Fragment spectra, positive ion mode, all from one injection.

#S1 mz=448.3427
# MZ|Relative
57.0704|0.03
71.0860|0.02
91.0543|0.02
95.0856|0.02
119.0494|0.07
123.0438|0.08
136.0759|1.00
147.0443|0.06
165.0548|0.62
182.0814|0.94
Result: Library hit: CCCCCCCCCCCCCCCCCC(=O)NC(Cc1ccc(O)cc1)C(=O)O; C27H45NO4; [M+H]+. Chain isomers are possible. RT 8.0 min.
Peak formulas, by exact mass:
  71.0860 = C5H11+
  91.0543 = C7H7+
  95.0856 = C7H11+
  119.0494 = C8H7O+
  123.0438 = C7H7O2+
  136.0759 = C8H10NO+
  147.0443 = C9H7O2+
  165.0548 = C9H9O3+
  182.0814 = C9H12NO3+

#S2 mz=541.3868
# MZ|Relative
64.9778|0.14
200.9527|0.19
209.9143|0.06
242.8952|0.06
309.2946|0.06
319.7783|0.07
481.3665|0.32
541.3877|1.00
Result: Unknown. RT 8.2 min.

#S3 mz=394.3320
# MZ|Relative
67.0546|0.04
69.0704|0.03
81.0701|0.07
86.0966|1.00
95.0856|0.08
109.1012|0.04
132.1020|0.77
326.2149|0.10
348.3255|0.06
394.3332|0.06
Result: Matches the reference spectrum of FA 18:2 amide of leucine: C24H43NO3, ion [M+H]+. Class: N-acyl amide. RT 7.9 min.
Peak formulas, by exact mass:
  67.0546 = C5H7+
  69.0704 = C5H9+
  81.0701 = C6H9+
  86.0966 = C5H12N+
  95.0856 = C7H11+
  109.1012 = C8H13+
  132.1020 = C6H14NO2+
  348.3255 = C23H42NO+
  394.3332 = C24H44NO3+ precursor

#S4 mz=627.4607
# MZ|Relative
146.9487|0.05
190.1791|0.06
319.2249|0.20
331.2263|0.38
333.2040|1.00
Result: Unknown. RT 8.9 min.

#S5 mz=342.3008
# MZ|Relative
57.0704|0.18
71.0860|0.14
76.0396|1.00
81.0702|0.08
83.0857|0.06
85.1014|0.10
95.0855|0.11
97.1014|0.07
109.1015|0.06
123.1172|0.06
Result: Level 3: C20H39NO3 | [M+H]+ | N-Stearoylglycine or isomer | CCCCCCCCCCCCCCCCCC(=O)NCC(=O)O Branching and double-bond position are not determined by this spectrum. Compound class: Carboxylic acids and derivatives. RT 8.1 min.
Peak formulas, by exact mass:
  57.0704 = C4H9+
  71.0860 = C5H11+
  76.0396 = C2H6NO2+
  81.0702 = C6H9+
  83.0857 = C6H11+
  85.1014 = C6H13+
  95.0855 = C7H11+
  97.1014 = C7H13+
  109.1015 = C8H13+
  123.1172 = C9H15+

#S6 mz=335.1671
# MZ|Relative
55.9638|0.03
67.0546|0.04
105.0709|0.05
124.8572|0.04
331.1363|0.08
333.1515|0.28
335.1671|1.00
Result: Unassigned. RT 8.0 min.

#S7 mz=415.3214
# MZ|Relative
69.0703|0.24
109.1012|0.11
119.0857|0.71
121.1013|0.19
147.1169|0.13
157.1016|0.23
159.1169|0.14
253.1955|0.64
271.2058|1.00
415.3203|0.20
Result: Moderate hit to diosgenin, CC1CCC2(OC1)OC1CC3C4CC=C5CC(O)CCC5(C)C4CCC3(C)C1C2C; C27H42O3 as [M+H]+. The formula is firmer than the structure. RT 8.4 min.
Peak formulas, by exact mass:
  69.0703 = C5H9+
  109.1012 = C8H13+
  147.1169 = C11H15+
  157.1016 = C12H13+
  159.1169 = C12H15+
  253.1955 = C19H25+
  271.2058 = C19H27O+
  415.3203 = C27H43O3+ precursor

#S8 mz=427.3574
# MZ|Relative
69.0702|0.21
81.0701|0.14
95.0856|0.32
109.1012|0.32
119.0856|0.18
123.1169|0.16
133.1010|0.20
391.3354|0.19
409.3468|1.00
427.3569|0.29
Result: Ion formula C29H47O2+; adduct and structure open. Confidence 0.99. RT 8.6 min.
Peak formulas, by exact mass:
  69.0702 = C5H9+
  81.0701 = C6H9+
  95.0856 = C7H11+
  109.1012 = C8H13+
  119.0856 = C9H11+
  123.1169 = C9H15+
  133.1010 = C10H13+
  391.3354 = C29H43+
  409.3468 = C29H45O+
  427.3569 = C29H47O2+ precursor

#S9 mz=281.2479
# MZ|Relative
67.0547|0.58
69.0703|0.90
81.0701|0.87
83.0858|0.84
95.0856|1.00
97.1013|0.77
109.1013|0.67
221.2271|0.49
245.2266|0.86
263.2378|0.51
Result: Ion formula C18H33O2+; adduct and structure open. Class: Fatty Acyls. Confidence 1.00. RT 7.9 min.
Peak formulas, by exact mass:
  67.0547 = C5H7+
  69.0703 = C5H9+
  81.0701 = C6H9+
  83.0858 = C6H11+
  95.0856 = C7H11+
  97.1013 = C7H13+
  109.1013 = C8H13+
  221.2271 = C16H29+
  245.2266 = C18H29+
  263.2378 = C18H31O+

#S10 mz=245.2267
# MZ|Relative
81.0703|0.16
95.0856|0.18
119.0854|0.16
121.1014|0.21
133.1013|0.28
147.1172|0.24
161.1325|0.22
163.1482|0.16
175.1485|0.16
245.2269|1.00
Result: Ion formula C18H29+; adduct and structure open. Confidence 1.00. RT 8.2 min.
Peak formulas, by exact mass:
  81.0703 = C6H9+
  95.0856 = C7H11+
  119.0854 = C9H11+
  133.1013 = C10H13+
  147.1172 = C11H15+
  161.1325 = C12H17+
  163.1482 = C12H19+
  175.1485 = C13H19+
  245.2269 = C18H29+ precursor

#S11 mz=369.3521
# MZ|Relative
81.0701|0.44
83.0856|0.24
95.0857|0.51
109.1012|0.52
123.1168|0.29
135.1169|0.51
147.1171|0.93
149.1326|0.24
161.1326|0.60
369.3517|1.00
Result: Ion formula C27H45+; adduct and structure open. Class: Steroids and steroid derivatives. Confidence 1.00. RT 8.5 min.
Peak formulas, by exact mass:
  81.0701 = C6H9+
  83.0856 = C6H11+
  95.0857 = C7H11+
  109.1012 = C8H13+
  123.1168 = C9H15+
  135.1169 = C10H15+
  147.1171 = C11H15+
  149.1326 = C11H17+
  161.1326 = C12H17+
  369.3517 = C27H45+ precursor

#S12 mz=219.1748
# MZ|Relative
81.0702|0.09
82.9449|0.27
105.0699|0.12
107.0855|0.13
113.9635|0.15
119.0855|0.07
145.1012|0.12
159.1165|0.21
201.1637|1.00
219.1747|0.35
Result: Ion formula C15H23O+; adduct and structure open. Confidence 0.99. RT 8.2 min.
Peak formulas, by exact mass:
  81.0702 = C6H9+
  105.0699 = C8H9+
  107.0855 = C8H11+
  119.0855 = C9H11+
  145.1012 = C11H13+
  159.1165 = C12H15+
  201.1637 = C15H21+
  219.1747 = C15H23O+ precursor

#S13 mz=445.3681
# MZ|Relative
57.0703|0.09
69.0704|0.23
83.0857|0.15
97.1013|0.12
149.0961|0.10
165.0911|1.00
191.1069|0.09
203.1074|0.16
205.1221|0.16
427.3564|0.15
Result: Ion formula C29H49O3+; adduct and structure open. Class: Prenol lipids. Confidence 1.00. RT 8.1 min.
Peak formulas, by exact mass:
  57.0703 = C4H9+
  69.0704 = C5H9+
  83.0857 = C6H11+
  97.1013 = C7H13+
  149.0961 = C10H13O+
  165.0911 = C10H13O2+
  191.1069 = C12H15O2+
  203.1074 = C13H15O2+
  205.1221 = C13H17O2+
  427.3564 = C29H47O2+

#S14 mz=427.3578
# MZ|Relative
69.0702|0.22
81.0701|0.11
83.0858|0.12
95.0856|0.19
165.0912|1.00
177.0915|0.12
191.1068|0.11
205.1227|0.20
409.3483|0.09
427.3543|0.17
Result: Ion formula C29H47O2+; adduct and structure open. Class: Prenol lipids. Confidence 0.99. RT 8.2 min.
Peak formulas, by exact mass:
  69.0702 = C5H9+
  81.0701 = C6H9+
  83.0858 = C6H11+
  95.0856 = C7H11+
  165.0912 = C10H13O2+
  177.0915 = C11H13O2+
  191.1068 = C12H15O2+
  205.1227 = C13H17O2+
  427.3543 = C29H47O2+ precursor

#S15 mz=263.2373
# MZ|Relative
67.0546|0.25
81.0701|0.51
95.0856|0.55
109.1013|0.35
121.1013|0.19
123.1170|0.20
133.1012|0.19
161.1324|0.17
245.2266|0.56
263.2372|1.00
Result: Ion formula C18H31O+; adduct and structure open. Class: Fatty Acyls. Confidence 1.00. RT 8.0 min.
Peak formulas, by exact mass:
  67.0546 = C5H7+
  81.0701 = C6H9+
  95.0856 = C7H11+
  109.1013 = C8H13+
  123.1170 = C9H15+
  133.1012 = C10H13+
  161.1324 = C12H17+
  245.2266 = C18H29+
  263.2372 = C18H31O+ precursor

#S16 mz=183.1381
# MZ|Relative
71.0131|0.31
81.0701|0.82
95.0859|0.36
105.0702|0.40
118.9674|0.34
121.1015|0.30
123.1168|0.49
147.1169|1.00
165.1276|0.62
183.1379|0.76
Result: Ion formula C11H19O2+; adduct and structure open. Confidence 1.00. RT 7.9 min.
Peak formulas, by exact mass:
  71.0131 = C3H3O2+
  81.0701 = C6H9+
  95.0859 = C7H11+
  105.0702 = C8H9+
  123.1168 = C9H15+
  147.1169 = C11H15+
  165.1276 = C11H17O+
  183.1379 = C11H19O2+ precursor

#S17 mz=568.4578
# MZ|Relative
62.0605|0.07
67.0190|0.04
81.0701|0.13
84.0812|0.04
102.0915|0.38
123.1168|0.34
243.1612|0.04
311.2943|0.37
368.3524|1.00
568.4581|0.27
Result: Ion formula C33H62NO6+; adduct and structure open. Class: Fatty Acyls. Confidence 0.99. RT 8.1 min.
Peak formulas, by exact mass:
  62.0605 = C2H8NO+
  81.0701 = C6H9+
  102.0915 = C5H12NO+
  123.1168 = C9H15+
  311.2943 = C20H39O2+
  368.3524 = C23H46NO2+
  568.4581 = C33H62NO6+ precursor

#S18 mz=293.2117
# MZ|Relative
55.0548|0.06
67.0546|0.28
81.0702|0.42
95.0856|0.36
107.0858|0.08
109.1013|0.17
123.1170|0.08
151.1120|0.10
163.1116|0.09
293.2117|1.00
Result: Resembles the [M+H-H2O]+ spectrum of FA 18:2;O (m/z 279.2319); the precursor differs by +O -H2. That gives C18H29O3+. Suggests CH2 oxidized to a carbonyl. The formula is firmer than the structure. RT 8.0 min.
Peak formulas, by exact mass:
  55.0548 = C4H7+
  67.0546 = C5H7+
  81.0702 = C6H9+
  95.0856 = C7H11+
  107.0858 = C8H11+
  109.1013 = C8H13+
  123.1170 = C9H15+
  151.1120 = C10H15O+
  163.1116 = C11H15O+
  293.2117 = C18H29O3+ precursor

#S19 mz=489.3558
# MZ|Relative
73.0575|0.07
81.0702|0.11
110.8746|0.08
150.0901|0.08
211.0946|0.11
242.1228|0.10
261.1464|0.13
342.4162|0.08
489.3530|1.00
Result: Unknown. RT 8.3 min.

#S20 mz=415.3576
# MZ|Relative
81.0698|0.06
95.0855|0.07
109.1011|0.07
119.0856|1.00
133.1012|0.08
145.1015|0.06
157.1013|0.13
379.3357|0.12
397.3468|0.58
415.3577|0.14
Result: Ion formula C28H47O2+; adduct and structure open. Class: Steroids and steroid derivatives. Confidence 1.00. RT 8.7 min.
Peak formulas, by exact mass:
  81.0698 = C6H9+
  95.0855 = C7H11+
  109.1011 = C8H13+
  119.0856 = C9H11+
  133.1012 = C10H13+
  145.1015 = C11H13+
  157.1013 = C12H13+
  379.3357 = C28H43+
  397.3468 = C28H45O+
  415.3577 = C28H47O2+ precursor

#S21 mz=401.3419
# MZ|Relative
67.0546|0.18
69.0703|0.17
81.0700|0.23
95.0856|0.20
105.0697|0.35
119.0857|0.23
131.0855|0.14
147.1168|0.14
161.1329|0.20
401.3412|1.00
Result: Ion formula C27H45O2+; adduct and structure open. Confidence 0.98. RT 8.8 min.
Peak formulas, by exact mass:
  67.0546 = C5H7+
  69.0703 = C5H9+
  81.0700 = C6H9+
  95.0856 = C7H11+
  105.0697 = C8H9+
  119.0857 = C9H11+
  131.0855 = C10H11+
  147.1168 = C11H15+
  161.1329 = C12H17+
  401.3412 = C27H45O2+ precursor

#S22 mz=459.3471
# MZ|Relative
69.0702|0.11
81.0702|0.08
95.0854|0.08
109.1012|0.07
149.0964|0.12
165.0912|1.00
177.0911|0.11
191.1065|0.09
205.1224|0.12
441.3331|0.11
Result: Ion formula C29H47O4+; adduct and structure open. Confidence 1.00. RT 7.9 min.
Peak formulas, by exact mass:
  69.0702 = C5H9+
  81.0702 = C6H9+
  95.0854 = C7H11+
  109.1012 = C8H13+
  149.0964 = C10H13O+
  165.0912 = C10H13O2+
  177.0911 = C11H13O2+
  191.1065 = C12H15O2+
  205.1224 = C13H17O2+

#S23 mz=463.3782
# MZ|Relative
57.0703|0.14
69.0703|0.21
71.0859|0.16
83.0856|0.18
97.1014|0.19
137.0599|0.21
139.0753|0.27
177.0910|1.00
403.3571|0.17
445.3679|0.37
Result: Ion formula C29H51O4+; adduct and structure open. Confidence 0.99. RT 8.5 min.
Peak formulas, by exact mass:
  57.0703 = C4H9+
  69.0703 = C5H9+
  71.0859 = C5H11+
  83.0856 = C6H11+
  97.1014 = C7H13+
  137.0599 = C8H9O2+
  139.0753 = C8H11O2+
  177.0910 = C11H13O2+
  403.3571 = C27H47O2+
  445.3679 = C29H49O3+

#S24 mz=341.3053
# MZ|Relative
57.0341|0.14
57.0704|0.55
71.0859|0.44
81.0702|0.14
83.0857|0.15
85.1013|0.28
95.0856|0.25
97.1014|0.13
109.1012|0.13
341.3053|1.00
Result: Ion formula C21H41O3+; adduct and structure open. Class: Glycerolipids. Confidence 1.00. RT 8.5 min.
Peak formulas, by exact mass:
  57.0341 = C3H5O+
  57.0704 = C4H9+
  71.0859 = C5H11+
  81.0702 = C6H9+
  83.0857 = C6H11+
  85.1013 = C6H13+
  95.0856 = C7H11+
  97.1014 = C7H13+
  109.1012 = C8H13+
  341.3053 = C21H41O3+ precursor

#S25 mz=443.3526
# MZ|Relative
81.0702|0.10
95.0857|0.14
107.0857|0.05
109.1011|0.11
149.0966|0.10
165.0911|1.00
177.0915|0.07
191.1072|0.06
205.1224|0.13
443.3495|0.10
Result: Ion formula C29H47O3+; adduct and structure open. Class: Prenol lipids. Confidence 1.00. RT 8.4 min.
Peak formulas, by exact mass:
  81.0702 = C6H9+
  95.0857 = C7H11+
  107.0857 = C8H11+
  109.1011 = C8H13+
  149.0966 = C10H13O+
  165.0911 = C10H13O2+
  177.0915 = C11H13O2+
  191.1072 = C12H15O2+
  205.1224 = C13H17O2+
  443.3495 = C29H47O3+ precursor

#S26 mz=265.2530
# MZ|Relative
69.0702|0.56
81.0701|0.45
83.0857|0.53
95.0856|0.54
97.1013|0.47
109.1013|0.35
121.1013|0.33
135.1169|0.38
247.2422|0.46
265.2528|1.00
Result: Ion formula C18H33O+; adduct and structure open. Class: Fatty Acyls. Confidence 1.00. RT 8.4 min.
Peak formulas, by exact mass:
  69.0702 = C5H9+
  81.0701 = C6H9+
  83.0857 = C6H11+
  95.0856 = C7H11+
  97.1013 = C7H13+
  109.1013 = C8H13+
  135.1169 = C10H15+
  247.2422 = C18H31+
  265.2528 = C18H33O+ precursor

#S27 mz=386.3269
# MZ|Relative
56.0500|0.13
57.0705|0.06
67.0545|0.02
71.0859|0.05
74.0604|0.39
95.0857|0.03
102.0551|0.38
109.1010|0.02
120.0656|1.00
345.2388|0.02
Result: Ion formula C22H44NO4+; adduct and structure open. Confidence 1.00. RT 7.9 min.
Peak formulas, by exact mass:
  56.0500 = C3H6N+
  57.0705 = C4H9+
  71.0859 = C5H11+
  74.0604 = C3H8NO+
  102.0551 = C4H8NO2+
  120.0656 = C4H10NO3+

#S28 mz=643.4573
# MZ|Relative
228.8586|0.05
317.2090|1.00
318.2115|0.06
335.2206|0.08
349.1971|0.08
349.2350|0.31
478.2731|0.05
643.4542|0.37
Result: No confident match or formula. RT 8.4 min.

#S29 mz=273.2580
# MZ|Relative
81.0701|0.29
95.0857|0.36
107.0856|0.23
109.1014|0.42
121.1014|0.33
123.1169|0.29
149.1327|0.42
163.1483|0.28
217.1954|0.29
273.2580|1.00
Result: Ion formula C20H33+; adduct and structure open. Confidence 1.00. RT 8.1 min.
Peak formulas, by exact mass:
  81.0701 = C6H9+
  95.0857 = C7H11+
  107.0856 = C8H11+
  109.1014 = C8H13+
  123.1169 = C9H15+
  149.1327 = C11H17+
  163.1483 = C12H19+
  217.1954 = C16H25+
  273.2580 = C20H33+ precursor

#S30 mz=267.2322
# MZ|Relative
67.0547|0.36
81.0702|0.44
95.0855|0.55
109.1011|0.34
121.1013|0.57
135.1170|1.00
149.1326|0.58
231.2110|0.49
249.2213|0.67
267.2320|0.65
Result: Ion formula C17H31O2+; adduct and structure open. Confidence 1.00. RT 8.2 min.
Peak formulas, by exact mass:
  67.0547 = C5H7+
  81.0702 = C6H9+
  95.0855 = C7H11+
  109.1011 = C8H13+
  135.1170 = C10H15+
  149.1326 = C11H17+
  231.2110 = C17H27+
  249.2213 = C17H29O+
  267.2320 = C17H31O2+ precursor

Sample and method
Source given for the study: environmental samples
Instrument: Q Exactive
Preparation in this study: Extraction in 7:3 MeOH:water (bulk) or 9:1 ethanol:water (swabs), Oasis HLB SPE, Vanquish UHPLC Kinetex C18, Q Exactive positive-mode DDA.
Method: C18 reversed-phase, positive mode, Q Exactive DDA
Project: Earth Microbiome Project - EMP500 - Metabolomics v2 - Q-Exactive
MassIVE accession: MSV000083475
